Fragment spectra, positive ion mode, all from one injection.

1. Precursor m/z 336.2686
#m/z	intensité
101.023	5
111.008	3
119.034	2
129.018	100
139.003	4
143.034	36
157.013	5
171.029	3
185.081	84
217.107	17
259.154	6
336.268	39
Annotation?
Unknown. Retention time: 9.7 min.

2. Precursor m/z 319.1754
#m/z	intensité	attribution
101.023	6	C4H5O3+
111.008	3
119.034	4	C4H7O4+
129.018	100	C5H5O4+ (C10H22O3 lost)
139.003	5
143.034	34	C6H7O4+ (C9H20O3 lost)
157.013	4
171.029	4
185.081	56	C9H13O4+ (C6H14O3 lost)
217.107	4
Annotation?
C15H27O7+; most likely C15H26O7 as [M+H]+. No structure assigned. Likely class: Carboxylic acids and derivatives. Retention time: 9.8 min.
Structure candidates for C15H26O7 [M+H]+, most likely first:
- CCCCOC(=O)CC(O)(CC(=O)OCCCC)C(=O)OC (in silico) (12%)
- CCCCOC(=O)CC(O)(CC(=O)OC)C(=O)OCCCC (in silico) (7%)
- CCCCOC(CC(=O)OC)(CC(=O)OCCC)C(=O)OC (3%)
- other (78%)

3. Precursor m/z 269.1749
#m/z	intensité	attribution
95.087	9
107.086	6	C8H11+ (C7H14O4 lost)
109.101	20	C8H13+ (C7H12O4 lost)
123.117	6	C9H15+ (C6H10O4 lost)
135.081	10	C9H11O+ (C6H14O3 lost)
137.096	10	C9H13O+ (C6H12O3 lost)
139.076	11	C8H11O2+ (C7H14O2 lost)
149.133	13	C11H17+ (C4H8O4 lost)
151.148	12	C11H19+ (C4H6O4 lost)
167.143	7	C11H19O+ (C4H6O3 lost)
191.143	7	C13H19O+ (C2H6O3 lost)
193.159	10	C13H21O+ (C2H4O3 lost)
195.138	100	C12H19O2+ (C3H6O2 lost)
237.149	7	C14H21O3+ (CH4O lost)
What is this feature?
C15H25O4+; most likely C15H24O4 as [M+H]+. No structure assigned. Retention time: 9.8 min.

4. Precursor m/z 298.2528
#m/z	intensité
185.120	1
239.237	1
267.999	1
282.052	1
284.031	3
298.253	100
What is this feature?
No annotation. Retention time: 9.9 min.

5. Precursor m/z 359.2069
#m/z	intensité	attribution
95.086	4
107.086	3
111.008	4	C5H3O3+
129.018	92	C5H5O4+
139.003	42
157.013	100	C6H5O5+
175.024	3
183.066	10	C9H11O4+ (C9H20O3 lost)
185.081	50	C9H13O4+ (C9H18O3 lost)
211.060	8
213.076	17	C10H13O5+ (C8H18O2 lost)
267.121	5
341.197	22	C18H29O6+ (H2O lost)
341.304	20
Identity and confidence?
Ion formula C18H31O7+; adduct and structure open. Likely class: Carboxylic acids and derivatives. Retention time: 10.0 min.

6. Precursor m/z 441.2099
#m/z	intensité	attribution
207.062	1
223.057	1
225.073	1
253.068	1
297.130	4	C13H22NaO6+ (C7H12O3 lost)
309.131	14	C14H22NaO6+ (C6H12O3 lost)
325.124	1
327.142	3	C14H24NaO7+ (C6H10O2 lost)
369.152	20	C16H26NaO8+ (C4H8O lost)
381.189	31	C18H30NaO7+ (C2H4O2 lost)
441.210	100	C20H34NaO9+ precursor
What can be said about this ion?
C20H34NaO9+; most likely C20H34O9 as [M+Na]+. No structure assigned. Retention time: 10.0 min.

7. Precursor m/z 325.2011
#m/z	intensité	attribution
82.990	4
111.044	4	C6H7O2+
115.039	4
131.107	32	C7H15O2+ (C11H14O3 lost)
145.101	3
153.055	8	C8H9O3+ (C10H20O2 lost)
181.049	5	C9H9O4+ (C9H20O lost)
191.107	6	C12H15O2+ (C6H14O3 lost)
209.117	100	C12H17O3+ (C6H12O2 lost)
213.089	14
219.101	3
237.112	97	C13H17O4+ (C5H12O lost)
269.138	21	C14H21O5+ (C4H8 lost)
293.175	9	C17H25O4+ (CH4O lost)
Which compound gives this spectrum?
C18H29O5+; most likely C18H28O5 as [M+H]+. No structure assigned. Retention time: 10.1 min.

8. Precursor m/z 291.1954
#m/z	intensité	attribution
233.154	4
249.185	100	C16H25O2+ (C2H2O lost)
291.198	38	C18H27O3+ precursor
What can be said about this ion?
Ion formula C18H27O3+; adduct and structure open. Retention time: 10.1 min.

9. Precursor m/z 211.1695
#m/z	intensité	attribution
81.070	29	C6H9+ (C7H14O2 lost)
83.086	27	C6H11+ (C7H12O2 lost)
85.065	9	C5H9O+ (C8H14O lost)
85.101	20	C6H13+ (C7H10O2 lost)
95.086	53	C7H11+ (C6H12O2 lost)
97.101	17	C7H13+ (C6H10O2 lost)
109.065	21	C7H9O+ (C6H14O lost)
109.101	65	C8H13+ (C5H10O2 lost)
123.081	22	C8H11O+ (C5H12O lost)
123.117	27	C9H15+ (C4H8O2 lost)
127.075	43	C7H11O2+ (C6H12 lost)
137.096	10	C9H13O+ (C4H10O lost)
165.164	33	C12H21+ (CH2O2 lost)
211.169	100	C13H23O2+ precursor
Identity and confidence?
C13H23O2+; most likely C13H22O2 as [M+H]+. No structure assigned. Retention time: 10.2 min.
Structure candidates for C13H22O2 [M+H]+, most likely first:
- 2-heptyl-3,4-dimethyl-2H-furan-5-one, CCCCCCCC1OC(=O)C(C)=C1C (17%)
- 5-methyl-3-(5-methylheptyl)furan-2(5H)-one, CCC(C)CCCCC1=CC(C)OC1=O (4%)
- 3-nonylideneoxolan-2-one, CCCCCCCCC=C1CCOC1=O (3%)
- other (76%)

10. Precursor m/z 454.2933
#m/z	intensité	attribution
81.070	3
93.070	2
95.086	3
103.075	5	C5H11O2+
107.085	2
109.101	2
185.154	100	C11H21O2+
282.278	3
313.274	25	C19H37O3+ (C2H8NO4P lost)
353.055	3
422.343	6
436.349	4
Which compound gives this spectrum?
Ion formula C21H45NO7P+; adduct and structure open. Likely class: Glycerophospholipids. Retention time: 10.2 min.

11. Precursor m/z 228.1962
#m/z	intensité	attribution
81.070	41	C6H9+ (C7H17NO2 lost)
83.086	36	C6H11+ (C7H15NO2 lost)
93.070	12	C7H9+ (C6H17NO2 lost)
95.086	100	C7H11+ (C6H15NO2 lost)
97.101	28	C7H13+ (C6H13NO2 lost)
109.101	66	C8H13+ (C5H13NO2 lost)
111.081	10	C7H11O+ (C6H15NO lost)
119.086	19	C9H11+ (C4H15NO2 lost)
133.101	21	C10H13+ (C3H13NO2 lost)
147.117	13	C11H15+ (C2H11NO2 lost)
151.148	12	C11H19+ (C2H7NO2 lost)
175.148	74	C13H19+ (2 H2O + NH3 lost)
193.159	29	C13H21O+ (H2O + NH3 lost)
228.196	11	C13H26NO2+ precursor
Annotation?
Ion formula C13H26NO2+; adduct and structure open. Likely class: Fatty Acyls. Retention time: 10.2 min.

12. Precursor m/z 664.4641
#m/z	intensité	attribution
87.044	24	C4H7O2+
89.060	100	C4H9O2+
93.070	9	C7H9+
121.065	24	C8H9O+
133.086	75	C6H13O3+
147.080	15	C10H11O+
149.096	12	C10H13O+
165.091	19	C10H13O2+
177.112	19	C8H17O4+
233.190	28	C16H25O+
277.216	44	C18H29O2+
321.244	9	C20H33O3+
447.347	9
647.434	12
Annotation?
C34H66NO11+; most likely C34H62O11 as [M+NH4]+. No structure assigned. Retention time: 10.4 min.
Structure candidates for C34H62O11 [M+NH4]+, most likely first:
- Oxtoxynol-10, CC(C)(C)CC(C)(C)c1ccc(OCCOCCOCCOCCOCCOCCOCCOCCOCCOCCO)cc1 (48%)
- CCCCCCCCc1ccc(OCCOCCOCCOCCOCCOCCOCCOCCOCCOCCO)cc1 (10%)
- other (42%)

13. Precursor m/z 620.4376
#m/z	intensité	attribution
87.044	18	C4H7O2+
89.060	100	C4H9O2+
121.065	25	C8H9O+
131.071	8	C6H11O3+
133.086	79	C6H13O3+
147.081	17	C10H11O+
165.091	19	C10H13O2+
177.113	25	C8H17O4+
233.190	29	C16H25O+
277.216	48	C18H29O2+
321.242	11	C20H33O3+
491.286	10	C24H43O10+ (C8H19N lost)
603.411	20	C32H59O10+ (NH3 lost)
620.435	10	C32H62NO10+ precursor
What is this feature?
Level 3: related to the [M+NH4]+ ion of Nonoxynol-9, CCCCCCCCCc1ccc(OCCOCCOCCOCCOCCOCCOCCOCCOCCO)cc1, with -CH2 (-14.0157 Da). Formula C32H58O10, [M+NH4]+. Reads as one CH2 fewer (demethylated form or lower homolog). The scaffold is a hypothesis. Retention time: 10.4 min.

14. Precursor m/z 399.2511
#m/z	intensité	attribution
81.070	5	C6H9+
83.086	29	C6H11+
93.070	5	C7H9+
95.086	5	C7H11+
98.984	16	H4O4P+
101.096	35	C6H13O+ (piece *CCOCCCC)
109.101	4	C8H13+
125.000	7	C2H6O4P+
143.011	17	C2H8O5P+
199.073	100	C6H16O5P+
299.162	38	C12H28O6P+ (piece *OP(=O)(OCCOCCCC)OCCOCCCC)
358.151	16
381.335	36
399.251	5	C18H40O7P+ precursor
What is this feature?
Tri(butoxyethyl)phosphate, CCCCOCCOP(=O)(OCCOCCCC)OCCOCCCC; C18H39O7P, [M+H]+. No standard was run. Likely class: Organic phosphoric acids and derivatives. Retention time: 10.4 min.
Structure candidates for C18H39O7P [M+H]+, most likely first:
- Tri(butoxyethyl)phosphate, CCCCOCCOP(=O)(OCCOCCCC)OCCOCCCC (90%)
- other (10%)

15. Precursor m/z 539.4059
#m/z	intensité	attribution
81.070	5	C6H9+
95.086	7	C7H11+
99.055	14	C4H7N2O+
101.071	34	C4H9N2O+
119.081	9	C4H11N2O2+
145.061	15	C5H9N2O3+
179.143	7	C12H19O+
196.170	11	C12H22NO+
208.170	7	C13H22NO+
279.206	8	C16H27N2O2+
280.191	55	C16H26NO3+
297.217	100	C16H29N2O3+
315.229	19	C16H31N2O4+
539.407	13	C30H55N2O6+ precursor
Best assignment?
C30H55N2O6+; most likely C30H54N2O6 as [M+H]+. No structure assigned. Retention time: 10.5 min.

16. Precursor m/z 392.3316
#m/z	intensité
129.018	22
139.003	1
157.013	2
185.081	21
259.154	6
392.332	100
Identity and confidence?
No confident match or formula. Retention time: 10.5 min.

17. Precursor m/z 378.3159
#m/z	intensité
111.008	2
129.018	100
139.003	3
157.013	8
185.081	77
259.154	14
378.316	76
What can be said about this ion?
No annotation. Retention time: 10.6 min.

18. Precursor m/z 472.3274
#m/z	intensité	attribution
93.070	4
117.055	100	C5H9O3+
119.086	4
121.065	14	C8H9O+
135.081	4
147.081	5	C10H11O+
161.081	9	C7H13O4+
165.091	13	C10H13O2+
209.117	8	C12H17O3+
233.190	8	C16H25O+
277.216	10	C18H29O2+ (C7H17NO5 lost)
343.175	8	C17H27O7+ (C8H19N lost)
361.186	6
440.389	6
Identity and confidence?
C25H46NO7+; most likely C25H42O7 as [M+NH4]+. No structure assigned. Likely class: Benzene and substituted derivatives. Retention time: 10.8 min.
Structure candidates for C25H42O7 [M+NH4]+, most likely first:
- COC(=O)COCCOCCOCCOCCOc1ccc(C(C)(C)CC(C)(C)C)cc1 (in silico) (21%)
- CCCCCCCCc1ccc(OCCOCCOCCOCCOCC(=O)OC)cc1 (4%)
- other (75%)

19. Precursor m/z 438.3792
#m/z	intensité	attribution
83.086	3
85.101	42	C6H13+
87.044	5	C4H7O2+
89.060	100
97.101	3
99.117	3
111.117	4	C8H15+
133.086	75
151.097	5	C6H15O4+
177.112	15
195.123	5	C8H19O5+
239.149	55	C10H23O6+ (C13H29N lost)
420.364	6
421.353	46	C23H49O6+ (NH3 lost)
Annotation?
C23H52NO6+; most likely C23H48O6 as [M+NH4]+. No structure assigned. Retention time: 10.8 min.
Structure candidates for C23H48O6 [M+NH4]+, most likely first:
- 2-[2-[2-[2-(2-tridecoxyethoxy)ethoxy]ethoxy]ethoxy]ethanol, CCCCCCCCCCCCCOCCOCCOCCOCCOCCO (30%)
- other (70%)

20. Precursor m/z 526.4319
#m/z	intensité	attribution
85.101	30	C6H13+
87.044	4	C4H7O2+
89.060	100
111.117	5	C8H15+
117.091	4	C6H13O2+
133.086	74
177.112	22
221.139	4
239.149	4
283.175	4
315.289	4
327.201	17	C14H31O8+ (C13H29N lost)
447.347	4
509.405	18	C27H57O8+ (NH3 lost)
Identity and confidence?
C27H60NO8+; most likely C27H56O8 as [M+NH4]+. No structure assigned. Likely class: Organooxygen compounds. Retention time: 10.8 min.
Structure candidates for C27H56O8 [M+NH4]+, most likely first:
- CCCCCCCCCCCCCOCCOCCOCCOCCOCCOCCOCCO (19%)
- CCCCCCCCCCCC(C)OCCOCCOCCOCCOCCOCCOCCO (in silico) (10%)
- other (71%)

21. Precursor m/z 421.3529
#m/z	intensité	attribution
83.086	3
85.101	32	C6H13+
89.060	100
95.086	2
97.101	3	C7H13+
99.117	3	C7H15+
107.071	2
111.117	3	C8H15+
133.086	57
151.097	5	C6H15O4+
177.112	9
195.123	4	C8H19O5+
239.149	19	C10H23O6+ (C13H26 lost)
403.306	3
Identity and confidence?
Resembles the [M+H]+ spectrum of Laureth-5 (CCCCCCCCCCCCOCCOCCOCCOCCOCCO, m/z 407.3367); the precursor differs by +CH2. Ion C23H49O6+, neutral C23H48O6. Likely change: one more CH2 (methylated form or homolog). Treat the relationship as a lead only. Retention time: 10.9 min.

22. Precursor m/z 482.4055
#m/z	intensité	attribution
85.101	27	C6H13+
89.060	100
133.086	63
177.112	20
223.064	10
225.043	8
225.062	8
227.041	8
283.175	25	C12H27O7+ (C13H29N lost)
299.060	10
300.062	5
301.059	20
357.068	5
465.379	22	C25H53O7+ (NH3 lost)
What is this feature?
C25H56NO7+; most likely C25H52O7 as [M+NH4]+. No structure assigned. Likely class: Organooxygen compounds. Retention time: 10.9 min.
Structure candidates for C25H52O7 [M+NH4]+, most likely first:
- CCCCCCCCCCCCCOCCOCCOCCOCCOCCOCCO (30%)
- CC(C)CCCCCCCCCCOCCOCCOCCOCCOCCOCCO (9%)
- other (61%)

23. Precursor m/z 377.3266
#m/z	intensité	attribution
83.086	2
85.101	39	C6H13+
89.060	100
97.101	2
99.117	3
107.070	7	C4H11O3+
111.117	3
133.086	46
151.097	7	C6H15O4+
177.112	9
195.123	43	C8H19O5+ (C13H26 lost)
377.324	7	C21H45O5+ precursor
What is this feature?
Ion formula C21H45O5+; adduct and structure open. Likely class: Organooxygen compounds. Retention time: 10.9 min.

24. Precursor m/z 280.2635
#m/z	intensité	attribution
81.070	78	C6H9+ (C12H25NO lost)
83.086	49	C6H11+ (C12H23NO lost)
95.086	93	C7H11+ (C11H23NO lost)
97.101	41	C7H13+ (C11H21NO lost)
109.101	63	C8H13+ (C10H21NO lost)
121.101	28	C9H13+ (C9H21NO lost)
123.117	38	C9H15+ (C9H19NO lost)
133.101	29	C10H13+ (C8H21NO lost)
135.117	24	C10H15+ (C8H19NO lost)
147.117	23	C11H15+ (C7H19NO lost)
149.133	25	C11H17+ (C7H17NO lost)
245.227	73	C18H29+ (H2O + NH3 lost)
263.237	100	C18H31O+ (NH3 lost)
280.263	70	C18H34NO+ precursor
Which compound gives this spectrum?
Ion formula C18H34NO+; adduct and structure open. Likely class: Fatty Acyls. Retention time: 10.9 min.

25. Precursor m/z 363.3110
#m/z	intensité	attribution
85.101	16	C6H13+
89.060	100
97.101	3
107.070	6	C4H11O3+
133.086	37
151.097	6	C6H15O4+
177.112	6
195.123	20	C8H19O5+ (C12H24 lost)
363.310	4	C20H43O5+ precursor
What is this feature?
Ion formula C20H43O5+; adduct and structure open. Retention time: 10.9 min.

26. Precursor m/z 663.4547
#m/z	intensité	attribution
327.078	28
383.141	43	C22H24O4P+
439.204	63	C26H32O4P+
495.267	100	C30H40O4P+ (C12H24 lost)
551.329	54	C34H48O4P+ (C8H16 lost)
607.392	31	C38H56O4P+ (C4H8 lost)
663.455	6	C42H64O4P+ precursor
Identity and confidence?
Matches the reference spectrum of Tris(2,4-di-tert-butylphenyl)phosphate. Formula C42H63O4P, ion [M+H]+, structure CC(C)(C)c1ccc(OP(=O)(Oc2ccc(C(C)(C)C)cc2C(C)(C)C)Oc2ccc(C(C)(C)C)cc2C(C)(C)C)c(C(C)(C)C)c1. Stereochemistry is not determined. Retention time: 11.0 min.

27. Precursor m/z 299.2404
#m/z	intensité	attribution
77.006	4	C2H5OS+
81.070	9	C6H9+
83.086	9	C6H11+
91.021	3	C3H7OS+
95.086	12	C7H11+
97.101	9	C7H13+
105.037	3	C4H9OS+ (C14H26 lost)
109.101	12	C8H13+ (C10H22OS lost)
111.117	6	C8H15+ (C10H20OS lost)
123.117	8	C9H15+ (C9H20OS lost)
137.133	4	C10H17+ (C8H18OS lost)
151.148	3	C11H19+ (C7H16OS lost)
161.100	3	C8H17OS+ (C10H18 lost)
299.240	100	C18H35OS+ precursor
Which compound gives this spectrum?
C18H35OS+; most likely C18H34OS as [M+H]+. No structure assigned. Retention time: 11.0 min.

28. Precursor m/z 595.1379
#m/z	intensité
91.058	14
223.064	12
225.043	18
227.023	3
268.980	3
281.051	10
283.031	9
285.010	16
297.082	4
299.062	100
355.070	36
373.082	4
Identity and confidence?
No annotation. Retention time: 11.0 min.

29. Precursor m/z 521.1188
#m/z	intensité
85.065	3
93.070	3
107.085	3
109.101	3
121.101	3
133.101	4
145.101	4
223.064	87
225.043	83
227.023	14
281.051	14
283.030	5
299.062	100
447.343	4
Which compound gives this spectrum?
No confident match or formula. Retention time: 11.0 min.

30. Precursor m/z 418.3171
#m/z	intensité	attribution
81.070	24	C6H9+
83.049	12	C5H7O+
93.070	12	C7H9+
95.086	30	C7H11+
101.060	22	C5H9O2+
109.102	24	C8H13+
111.044	83	C6H7O2+
111.081	12	C7H11O+
115.076	61	C6H11O2+
119.086	23	C9H11+
129.055	56	C6H9O3+
143.070	73	C7H11O3+
161.081	100	C7H13O4+
243.195	45
What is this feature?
C22H44NO6+; most likely C22H40O6 as [M+NH4]+. No structure assigned. Likely class: Fatty Acyls. Retention time: 11.1 min.

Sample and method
Study organism: Coral reef
Material: seawater exudate (dissolved organic matter)
Setting: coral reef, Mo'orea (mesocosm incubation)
Project: IIN - Coral Reef Metabolites Moorea
Accession: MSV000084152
